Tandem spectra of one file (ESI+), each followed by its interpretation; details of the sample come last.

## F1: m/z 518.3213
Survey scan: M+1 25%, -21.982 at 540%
459.2472, 100 C21H41NaO7P+ (loss of C3H9N)
104.1072, 75 C5H14NO+
518.3206, 32 precursor
146.9814, 10 C2H5NaO4P+
86.0968, 9 C5H12N+
313.2729, 7
184.0734, 3
Best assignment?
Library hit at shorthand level: LPC 16:0 | C24H50NO7P | [M+Na]+. (lysophosphatidylcholine). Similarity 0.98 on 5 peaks. RT = 2.9 min Collision energy 25.

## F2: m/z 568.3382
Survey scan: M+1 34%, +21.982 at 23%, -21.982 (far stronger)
184.0730, 100 C5H15NO4P+
104.1072, 8 C5H14NO+
337.2730, 5 C21H37O3+
568.3354, 5 precursor
86.0969, 4 C5H12N+
550.3283, 2
Annotation?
Fragments are those of a lysophosphatidylcholine. Mass fits LPC 22:6, C30H50NO7P, as [M+H]+. RT = 2.9 min Collision energy 25.

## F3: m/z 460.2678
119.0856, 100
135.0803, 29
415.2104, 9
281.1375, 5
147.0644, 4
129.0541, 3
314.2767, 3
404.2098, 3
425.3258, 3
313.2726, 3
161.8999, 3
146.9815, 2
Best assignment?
No confident match or formula. RT = 2.9 min Collision energy 25.

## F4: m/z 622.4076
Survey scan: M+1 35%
184.0730, 100 C5H15NO4P+
622.4080, 12 precursor
86.0968, 3
301.2339, 3
What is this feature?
Ion C31H61NO9P+, likely [M]+ of C31H61NO9P; structure open. Class: Glycerophospholipids. RT = 2.9 min Collision energy 25.

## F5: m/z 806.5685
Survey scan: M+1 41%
184.0729, 100 C5H15NO4P+
806.5648, 6 precursor
86.0967, 4 C5H12N+
124.9996, 3
Best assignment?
phosphatidylcholine; PC 38:6; C46H80NO8P; [M+H]+. Sum composition; the individual chains are not resolved. RT = 2.9 min Collision energy 25.

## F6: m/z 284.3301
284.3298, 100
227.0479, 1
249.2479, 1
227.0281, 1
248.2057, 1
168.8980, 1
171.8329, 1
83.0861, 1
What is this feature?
No annotation. RT = 3.0 min Collision energy 25.

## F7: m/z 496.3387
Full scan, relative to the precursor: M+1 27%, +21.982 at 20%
184.0730, 100 C5H15NO4P+
104.1072, 70 C5H14NO+
496.3386, 43 precursor
478.3283, 15 C24H49NO6P+ (loss of H2O)
86.0969, 5 C5H12N+
341.3041, 3
313.2732, 2
Identity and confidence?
Level 3: LPC 16:0 | C24H50NO7P | [M+H]+. Branching and the place of the chain on the backbone are not determined. RT = 3.0 min Collision energy 25.

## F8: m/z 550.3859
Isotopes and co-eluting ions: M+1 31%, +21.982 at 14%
184.0730, 100 C5H15NO4P+
104.1072, 69 C5H14NO+
550.3856, 44 precursor
532.3751, 15 C28H55NO6P+ (loss of H2O)
86.0969, 5 C5H12N+
258.1094, 2
367.3195, 2
Best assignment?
LPC 20:1, C28H56NO7P, [M+H]+; lysophosphatidylcholine by its class-specific fragments. RT = 3.0 min Collision energy 25.

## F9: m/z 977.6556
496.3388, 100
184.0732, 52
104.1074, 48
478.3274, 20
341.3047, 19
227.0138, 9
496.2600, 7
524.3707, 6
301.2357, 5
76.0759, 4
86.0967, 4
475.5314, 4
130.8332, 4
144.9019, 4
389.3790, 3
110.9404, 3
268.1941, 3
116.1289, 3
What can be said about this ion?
No annotation. RT = 3.0 min Collision energy 25.

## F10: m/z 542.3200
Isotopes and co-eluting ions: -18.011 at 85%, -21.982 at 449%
483.2472, 100 C23H41NaO7P+ (loss of C3H9N)
146.9813, 73 C2H5NaO4P+
104.1072, 32 C5H14NO+
337.2725, 32 C19H38NaO3+
86.0969, 19 C5H12N+
481.2089, 18
184.0733, 17
359.2539, 6
245.1396, 5
227.1256, 5 C10H20NaO4+
189.1116, 4 C9H17O4+
Which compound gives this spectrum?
Ion C26H50NNaO7P+, likely [M+Na]+ of C26H50NO7P; structure open. Class: Glycerophospholipids. RT = 3.0 min Collision energy 25.

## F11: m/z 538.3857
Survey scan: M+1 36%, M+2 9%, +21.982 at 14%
184.0730, 100 C5H15NO4P+
104.1072, 52 C5H14NO+
538.3856, 36 precursor
520.3766, 10 C27H55NO6P+ (loss of H2O)
86.0968, 5 C5H12N+
301.2195, 3
100.0758, 3
271.9817, 3
What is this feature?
Lipid: LPC 19:0 (C27H56NO7P, [M+H]+). Branching and the place of the chain on the backbone are not determined. RT = 3.0 min Collision energy 25.

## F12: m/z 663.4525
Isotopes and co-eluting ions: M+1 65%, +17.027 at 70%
495.2647, 100 C30H40O4P+ (loss of C12H24)
551.3271, 73 C34H48O4P+ (loss of C8H16)
607.3907, 42 C38H56O4P+ (loss of C4H8)
439.2027, 23 C26H32O4P+
663.4522, 17 precursor
184.0731, 7
341.3053, 3
301.2341, 2
What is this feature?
Level 2: Tris(2,4-di-tert-butylphenyl)phosphate | C42H63O4P | [M+H]+ | CC(C)(C)c1ccc(OP(=O)(Oc2ccc(C(C)(C)C)cc2C(C)(C)C)Oc2ccc(C(C)(C)C)cc2C(C)(C)C)c(C(C)(C)C)c1 Isomers are not excluded. Belongs to Organic acids and derivatives > Organic phosphoric acids and derivatives. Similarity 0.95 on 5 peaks. RT = 3.0 min Collision energy 25.

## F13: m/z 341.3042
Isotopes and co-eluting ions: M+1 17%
341.3040, 100 precursor
85.1016, 5 C6H13+
95.0858, 4 C7H11+
81.0703, 3 C6H9+
109.1013, 3 C8H13+
97.1014, 2 C7H13+
83.0859, 2 C6H11+
123.1167, 2 C9H15+
111.1169, 1 C8H15+
285.2783, 1 C18H37O2+ (loss of C3H4O)
267.2673, 1
137.1322, 1 C10H17+
What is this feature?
Composition C21H41O3+; not identified further. Class: Glycerolipids. RT = 3.0 min Collision energy 25.

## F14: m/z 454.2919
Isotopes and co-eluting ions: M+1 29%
313.2728, 100
85.0289, 7 C4H5O2+
282.2785, 6 C18H36NO+ (loss of C3H9O6P)
393.2393, 5 C19H38O6P+ (loss of C2H7NO)
155.0099, 5 C3H8O5P+
216.0624, 2
436.2826, 2
Which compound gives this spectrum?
[M+H]+ of LPE 16:0, C21H44NO7P (rule-based lipid annotation). The spectrum gives chain length, not branching or attachment site. RT = 3.0 min Collision energy 25.

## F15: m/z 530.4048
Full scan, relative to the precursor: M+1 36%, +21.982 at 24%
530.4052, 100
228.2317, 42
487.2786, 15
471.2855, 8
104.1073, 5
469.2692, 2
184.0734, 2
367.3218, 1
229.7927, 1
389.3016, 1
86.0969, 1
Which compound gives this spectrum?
Not annotated. RT = 3.0 min Collision energy 25.

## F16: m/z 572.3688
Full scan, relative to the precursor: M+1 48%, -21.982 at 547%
513.2944, 100 C25H47NaO7P+ (loss of C3H9N)
104.1072, 74 C5H14NO+
572.3658, 35 precursor
184.0732, 17
146.9813, 10 C2H5NaO4P+
86.0969, 9 C5H12N+
367.3171, 5
387.2867, 4
301.2435, 3
301.2080, 3
112.1120, 3
537.4443, 2
529.2321, 2
What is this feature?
Ion C28H56NNaO7P+, likely [M+Na]+ of C28H56NO7P; structure open. Class: Glycerophospholipids. RT = 3.0 min Collision energy 25.

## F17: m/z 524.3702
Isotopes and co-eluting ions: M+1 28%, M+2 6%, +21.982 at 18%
184.0730, 100 C5H15NO4P+
104.1072, 77 C5H14NO+
524.3703, 48 precursor
506.3596, 16 C26H53NO6P+ (loss of H2O)
86.0969, 6 C5H12N+
341.3043, 3
258.1082, 2
Identity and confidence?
Lipid: LPC 18:0 (C26H54NO7P, [M+H]+). RT = 3.0 min Collision energy 25.

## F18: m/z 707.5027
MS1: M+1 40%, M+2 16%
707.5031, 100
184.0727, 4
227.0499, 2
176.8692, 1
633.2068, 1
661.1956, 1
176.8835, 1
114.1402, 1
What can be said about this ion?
Unknown. RT = 3.0 min Collision energy 25.

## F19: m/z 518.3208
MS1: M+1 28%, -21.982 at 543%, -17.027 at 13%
459.2470, 100 C21H41NaO7P+ (loss of C3H9N)
104.1072, 76 C5H14NO+
518.3210, 32 precursor
146.9815, 11 C2H5NaO4P+
86.0968, 10 C5H12N+
313.2728, 8
431.2679, 3
184.0726, 3
What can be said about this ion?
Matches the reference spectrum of LPC 16:0: C24H50NO7P, ion [M+Na]+. Class: lysophosphatidylcholine. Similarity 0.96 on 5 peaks. RT = 3.0 min Collision energy 25.

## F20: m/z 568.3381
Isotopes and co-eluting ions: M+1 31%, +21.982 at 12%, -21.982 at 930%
184.0730, 100 C5H15NO4P+
104.1072, 8 C5H14NO+
568.3370, 5 precursor
86.0969, 4 C5H12N+
550.3274, 2
What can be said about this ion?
[M+H]+ of LPC 22:6, C30H50NO7P (rule-based lipid annotation). Double-bond position and branching are not determined. RT = 3.0 min Collision energy 25.

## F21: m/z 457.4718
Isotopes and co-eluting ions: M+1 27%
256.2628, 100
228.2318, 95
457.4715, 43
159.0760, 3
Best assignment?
No annotation. RT = 3.0 min Collision energy 25.

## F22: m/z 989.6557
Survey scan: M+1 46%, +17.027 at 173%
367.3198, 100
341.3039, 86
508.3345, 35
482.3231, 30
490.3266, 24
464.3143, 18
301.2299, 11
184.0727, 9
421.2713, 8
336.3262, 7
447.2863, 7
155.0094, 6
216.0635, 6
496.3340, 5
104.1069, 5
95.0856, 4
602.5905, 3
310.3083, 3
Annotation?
No annotation. RT = 3.1 min Collision energy 25.

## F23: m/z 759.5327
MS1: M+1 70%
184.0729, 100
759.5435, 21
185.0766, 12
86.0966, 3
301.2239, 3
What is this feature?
Unknown. RT = 3.1 min Collision energy 25.

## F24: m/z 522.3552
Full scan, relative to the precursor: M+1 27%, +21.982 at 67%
184.0730, 100 C5H15NO4P+
104.1071, 48 C5H14NO+
522.3542, 30 precursor
504.3437, 9 C26H51NO6P+ (loss of H2O)
86.0968, 5 C5H12N+
477.2289, 2
Identity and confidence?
Fragments are those of a lysophosphatidylcholine. Mass fits LPC 18:1, C26H52NO7P, as [M+H]+. Double-bond position and branching are not determined. RT = 3.1 min Collision energy 25.

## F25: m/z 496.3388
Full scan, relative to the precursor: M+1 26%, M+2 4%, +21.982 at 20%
184.0730, 100 C5H15NO4P+
104.1072, 70 C5H14NO+
496.3390, 39 precursor
478.3284, 14 C24H49NO6P+ (loss of H2O)
452.3654, 5
86.0969, 5 C5H12N+
313.2729, 3
258.1100, 2
Annotation?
lysophosphatidylcholine; LPC 16:0; C24H50NO7P; [M+H]+. Branching and the place of the chain on the backbone are not determined. RT = 3.1 min Collision energy 25.

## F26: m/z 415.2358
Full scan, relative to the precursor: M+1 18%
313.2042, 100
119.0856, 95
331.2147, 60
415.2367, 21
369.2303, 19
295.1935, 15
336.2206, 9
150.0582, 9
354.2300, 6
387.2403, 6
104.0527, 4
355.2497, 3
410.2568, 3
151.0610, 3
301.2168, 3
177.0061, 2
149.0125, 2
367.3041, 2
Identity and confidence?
Not annotated. RT = 3.1 min Collision energy 25.

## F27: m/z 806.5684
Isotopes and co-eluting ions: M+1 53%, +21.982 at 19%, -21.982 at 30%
184.0730, 100 C5H15NO4P+
806.5687, 5 precursor
86.0968, 4 C5H12N+
125.0000, 2
Identity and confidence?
[M+H]+ of PC 38:6, C46H80NO8P. RT = 3.1 min Collision energy 25.

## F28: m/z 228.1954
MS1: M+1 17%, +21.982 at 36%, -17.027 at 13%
175.1478, 100 C13H19+ (loss of 2 H2O + NH3)
95.0859, 83 C7H11+ (loss of C6H15NO2)
109.1014, 63 C8H13+ (loss of C5H13NO2)
193.1584, 46 C13H21O+ (loss of H2O + NH3)
83.0859, 40 C6H11+ (loss of C7H15NO2)
81.0703, 35 C6H9+ (loss of C7H17NO2)
97.1014, 34 C7H13+ (loss of C6H13NO2)
228.1957, 21 precursor
133.1010, 18 C10H13+ (loss of C3H13NO2)
119.0855, 17 C9H11+ (loss of C4H15NO2)
151.1478, 16 C11H19+ (loss of C2H7NO2)
211.1685, 15
111.0804, 15 C7H11O+ (loss of C6H15NO)
137.0956, 13
147.1167, 12 C11H15+ (loss of C2H11NO2)
97.0651, 11 C6H9O+ (loss of C7H17NO)
93.0701, 10 C7H9+ (loss of C6H17NO2)
135.1167, 9 C10H15+ (loss of C3H11NO2)
Identity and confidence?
Composition C13H26NO2+; not identified further. Class: Fatty Acyls. RT = 3.1 min Collision energy 25.

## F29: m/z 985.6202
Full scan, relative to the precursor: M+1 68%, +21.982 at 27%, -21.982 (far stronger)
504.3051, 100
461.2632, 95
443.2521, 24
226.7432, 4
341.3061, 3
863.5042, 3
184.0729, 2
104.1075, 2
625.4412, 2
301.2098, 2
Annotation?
Composition C46H96N2NaO14P2+; not identified further. Class: Glycerophospholipids. RT = 3.1 min Collision energy 25.

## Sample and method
Sample origin: Mus musculus
Mass spectrometer: Thermo Q Exactive Plus Orbitrap
Study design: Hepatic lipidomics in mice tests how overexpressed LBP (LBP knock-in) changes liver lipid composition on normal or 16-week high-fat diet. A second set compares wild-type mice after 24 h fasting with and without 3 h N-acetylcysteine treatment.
Method: positive mode, reversed phase C18
Treatment: 24 h fasting then N-acetylcysteine
Time: 3 h NAC
Genotype: wild type
Material: liver
Project: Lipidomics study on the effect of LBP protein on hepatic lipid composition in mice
